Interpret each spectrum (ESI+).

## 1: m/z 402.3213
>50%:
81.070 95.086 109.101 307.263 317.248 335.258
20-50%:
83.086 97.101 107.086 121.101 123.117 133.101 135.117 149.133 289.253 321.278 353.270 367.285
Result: Assigned ions: 335.258 C21H35O3+, 317.248 C21H33O2+, 307.263 C20H35O2+, 109.101 C8H13+, 95.086 C7H11+, 81.070 C6H9+. C22H44NO5+; most likely C22H40O5 as [M+NH4]+. No structure assigned. Retention time: 626 s.

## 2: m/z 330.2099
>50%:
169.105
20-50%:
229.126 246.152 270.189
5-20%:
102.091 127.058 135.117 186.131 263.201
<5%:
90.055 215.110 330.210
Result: C17H32NO3S+; most likely C17H31NO3S as [M+H]+. No structure assigned. Retention time: 609 s.

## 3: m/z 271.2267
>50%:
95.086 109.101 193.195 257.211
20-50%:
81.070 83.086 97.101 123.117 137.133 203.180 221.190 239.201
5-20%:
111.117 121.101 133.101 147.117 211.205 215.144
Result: Composition C16H31O3+; not identified further. Retention time: 626 s.

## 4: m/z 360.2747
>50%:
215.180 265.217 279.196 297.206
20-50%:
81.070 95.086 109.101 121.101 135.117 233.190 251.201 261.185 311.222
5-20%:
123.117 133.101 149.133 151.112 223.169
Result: C19H38NO5+; most likely C19H34O5 as [M+NH4]+. No structure assigned. Retention time: 613 s.

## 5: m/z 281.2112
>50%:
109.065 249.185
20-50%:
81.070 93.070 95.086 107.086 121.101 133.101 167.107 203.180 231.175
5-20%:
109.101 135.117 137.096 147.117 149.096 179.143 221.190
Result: Composition C17H29O3+; not identified further. Retention time: 625 s.

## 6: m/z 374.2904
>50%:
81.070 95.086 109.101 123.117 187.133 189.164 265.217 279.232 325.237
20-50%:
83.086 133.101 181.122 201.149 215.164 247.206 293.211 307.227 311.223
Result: Composition C20H40NO5+; not identified further. Retention time: 617 s.

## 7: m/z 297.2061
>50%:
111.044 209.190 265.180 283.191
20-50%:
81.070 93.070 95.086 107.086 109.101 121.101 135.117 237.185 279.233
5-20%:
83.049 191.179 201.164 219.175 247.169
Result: Composition C17H29O4+; not identified further. Retention time: 610 s.

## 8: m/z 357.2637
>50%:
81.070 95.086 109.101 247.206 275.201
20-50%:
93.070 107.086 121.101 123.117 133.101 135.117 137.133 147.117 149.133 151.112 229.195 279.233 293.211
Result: Fragment formulas: 279.233 C18H31O2+, 275.201 C18H27O2+, 247.206 C17H27O+, 109.101 C8H13+, 95.086 C7H11+, 81.070 C6H9+. C20H37O5+; most likely C20H36O5 as [M+H]+. No structure assigned. Retention time: 628 s.

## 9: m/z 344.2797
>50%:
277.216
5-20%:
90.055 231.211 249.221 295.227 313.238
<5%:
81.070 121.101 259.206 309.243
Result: Composition C19H38NO4+; not identified further. Retention time: 629 s.

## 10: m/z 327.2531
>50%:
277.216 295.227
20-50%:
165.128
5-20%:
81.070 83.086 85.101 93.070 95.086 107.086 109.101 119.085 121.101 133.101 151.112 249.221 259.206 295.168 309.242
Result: C19H35O4+; most likely C19H34O4 as [M+H]+. No structure assigned. Likely class: Fatty Acyls. Retention time: 621 s.
Candidates for C19H34O4 [M+H]+, with the chance of each: methyl 9,12-dioxooctadecanoate, CCCCCCC(=O)CCC(=O)CCCCCCCC(=O)OC (22%); methyl 8,11-dioxooctadecanoate, CCCCCCCC(=O)CCC(=O)CCCCCCC(=O)OC (3%); not listed (75%)

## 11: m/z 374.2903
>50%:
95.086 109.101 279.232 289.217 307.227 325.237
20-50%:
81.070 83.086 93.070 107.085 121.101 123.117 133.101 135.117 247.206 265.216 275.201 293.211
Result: Composition C20H40NO5+; not identified further. Retention time: 611 s.

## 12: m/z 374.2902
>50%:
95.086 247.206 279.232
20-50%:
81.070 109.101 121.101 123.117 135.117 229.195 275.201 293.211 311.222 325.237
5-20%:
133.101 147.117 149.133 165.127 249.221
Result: Fragment formulas: 279.232 C18H31O2+, 247.206 C17H27O+, 95.086 C7H11+. Composition C20H40NO5+; not identified further. Retention time: 628 s.

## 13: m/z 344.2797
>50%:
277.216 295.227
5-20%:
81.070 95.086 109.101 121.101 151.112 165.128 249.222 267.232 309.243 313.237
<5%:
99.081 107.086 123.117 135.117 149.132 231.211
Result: Fragments: 309.243 C19H33O3+, 295.227 C18H31O3+, 277.216 C18H29O2+, 249.222 C17H29O+, 109.101 C8H13+, 95.086 C7H11+. Composition C19H38NO4+; not identified further. Retention time: 620 s.

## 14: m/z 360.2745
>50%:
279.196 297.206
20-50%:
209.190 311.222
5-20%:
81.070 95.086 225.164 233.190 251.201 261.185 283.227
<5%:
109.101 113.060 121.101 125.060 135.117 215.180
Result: C19H38NO5+; most likely C19H34O5 as [M+NH4]+. No structure assigned. Retention time: 618 s.

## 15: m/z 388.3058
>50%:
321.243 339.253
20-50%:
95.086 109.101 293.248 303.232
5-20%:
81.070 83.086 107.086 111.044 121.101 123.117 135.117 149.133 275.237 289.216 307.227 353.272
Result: Main product ions: 339.253 C20H35O4+, 321.243 C20H33O3+, 303.232 C20H31O2+, 293.248 C19H33O2+, 109.101 C8H13+, 95.086 C7H11+. C21H42NO5+; most likely C21H38O5 as [M+NH4]+. No structure assigned. Retention time: 625 s.

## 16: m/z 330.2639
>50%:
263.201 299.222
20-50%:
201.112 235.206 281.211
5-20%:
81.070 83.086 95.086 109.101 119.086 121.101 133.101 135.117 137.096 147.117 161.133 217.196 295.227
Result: Composition C18H36NO4+; not identified further. Retention time: 625 s.

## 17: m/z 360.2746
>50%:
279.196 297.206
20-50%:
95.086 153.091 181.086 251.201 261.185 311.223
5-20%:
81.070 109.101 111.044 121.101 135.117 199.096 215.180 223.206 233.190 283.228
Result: C19H38NO5+; most likely C19H34O5 as [M+NH4]+. No structure assigned. Retention time: 629 s.

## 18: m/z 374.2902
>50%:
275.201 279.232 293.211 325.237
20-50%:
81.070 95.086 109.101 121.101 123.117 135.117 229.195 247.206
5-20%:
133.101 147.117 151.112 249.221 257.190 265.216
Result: Composition C20H40NO5+; not identified further. Retention time: 623 s.

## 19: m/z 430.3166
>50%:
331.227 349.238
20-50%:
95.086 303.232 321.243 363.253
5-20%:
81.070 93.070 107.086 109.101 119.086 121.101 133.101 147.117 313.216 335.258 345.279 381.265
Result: C23H44NO6+; most likely C23H40O6 as [M+NH4]+. No structure assigned. Retention time: 622 s.

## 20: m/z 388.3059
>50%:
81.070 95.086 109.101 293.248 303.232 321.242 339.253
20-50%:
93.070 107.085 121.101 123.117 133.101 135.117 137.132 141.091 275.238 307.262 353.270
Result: C21H42NO5+; most likely C21H38O5 as [M+NH4]+. No structure assigned. Retention time: 618 s.

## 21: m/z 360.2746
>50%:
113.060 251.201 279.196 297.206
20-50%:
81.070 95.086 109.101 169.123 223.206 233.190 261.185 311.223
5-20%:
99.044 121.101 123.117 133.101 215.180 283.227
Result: Composition C19H38NO5+; not identified further. Retention time: 623 s.

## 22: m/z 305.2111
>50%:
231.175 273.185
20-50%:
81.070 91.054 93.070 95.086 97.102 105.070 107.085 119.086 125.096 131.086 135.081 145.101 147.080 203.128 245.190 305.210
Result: Main product ions: 273.185 C18H25O2+, 245.190 C17H25O+, 231.175 C16H23O+, 125.096 C8H13O+. Composition C19H29O3+; not identified further. Retention time: 626 s.
Candidates for C19H28O3 [M+H]+, with the chance of each: CCC=CC=C1C(=O)C=CC1CCCCCCCC(=O)OC (19%); not listed (81%)

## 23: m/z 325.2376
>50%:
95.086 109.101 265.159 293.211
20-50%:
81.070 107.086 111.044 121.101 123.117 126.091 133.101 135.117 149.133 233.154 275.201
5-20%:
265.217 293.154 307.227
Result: Assigned ions: 293.211 C18H29O3+, 109.101 C8H13+, 95.086 C7H11+. Composition C19H33O4+; not identified further. Retention time: 608 s.

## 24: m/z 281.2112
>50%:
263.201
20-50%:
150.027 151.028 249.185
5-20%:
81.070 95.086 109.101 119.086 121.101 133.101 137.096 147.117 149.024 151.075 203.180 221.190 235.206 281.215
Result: Assigned ions: 263.201 C17H27O2+, 249.185 C16H25O2+, 203.180 C15H23+. Ion formula probably C17H29O3+. Retention time: 613 s.

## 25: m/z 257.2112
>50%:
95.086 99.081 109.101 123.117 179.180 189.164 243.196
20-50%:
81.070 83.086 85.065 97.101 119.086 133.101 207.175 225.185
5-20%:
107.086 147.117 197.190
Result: Composition C15H29O3+; not identified further. Retention time: 613 s.

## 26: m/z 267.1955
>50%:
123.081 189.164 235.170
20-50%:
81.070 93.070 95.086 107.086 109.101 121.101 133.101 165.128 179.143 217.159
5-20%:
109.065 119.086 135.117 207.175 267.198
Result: Fragment formulas: 235.170 C15H23O2+, 123.081 C8H11O+. Composition C16H27O3+; not identified further. May be an in-source fragment. Retention time: 608 s.

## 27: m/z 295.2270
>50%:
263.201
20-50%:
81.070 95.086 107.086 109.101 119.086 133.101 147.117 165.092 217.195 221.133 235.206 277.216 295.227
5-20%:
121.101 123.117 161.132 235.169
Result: Composition C18H31O3+; not identified further. Retention time: 614 s.

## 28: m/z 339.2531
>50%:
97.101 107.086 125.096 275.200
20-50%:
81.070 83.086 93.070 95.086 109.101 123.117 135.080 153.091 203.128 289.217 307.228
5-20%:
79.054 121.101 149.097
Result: Fragment formulas: 275.200 C18H27O2+, 203.128 C10H19O4+, 125.096 C8H13O+, 109.101 C8H13+, 107.086 C8H11+, 97.101 C7H13+. Composition C20H35O4+; not identified further. Retention time: 627 s.

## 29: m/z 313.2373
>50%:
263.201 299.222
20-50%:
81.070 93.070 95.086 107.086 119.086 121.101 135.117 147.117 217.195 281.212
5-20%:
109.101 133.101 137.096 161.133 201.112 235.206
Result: C18H33O4+; most likely C18H32O4 as [M+H]+. No structure assigned. Retention time: 624 s.

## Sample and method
Instrument: Q Exactive
Preparation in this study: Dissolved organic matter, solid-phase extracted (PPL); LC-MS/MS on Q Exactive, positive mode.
Sample: material: dissolved organic matter; method: Q Exactive, positive mode, MS2
Study: DOM Interlab-LCMS Lab1
Tags: DOM, Interlab compariso
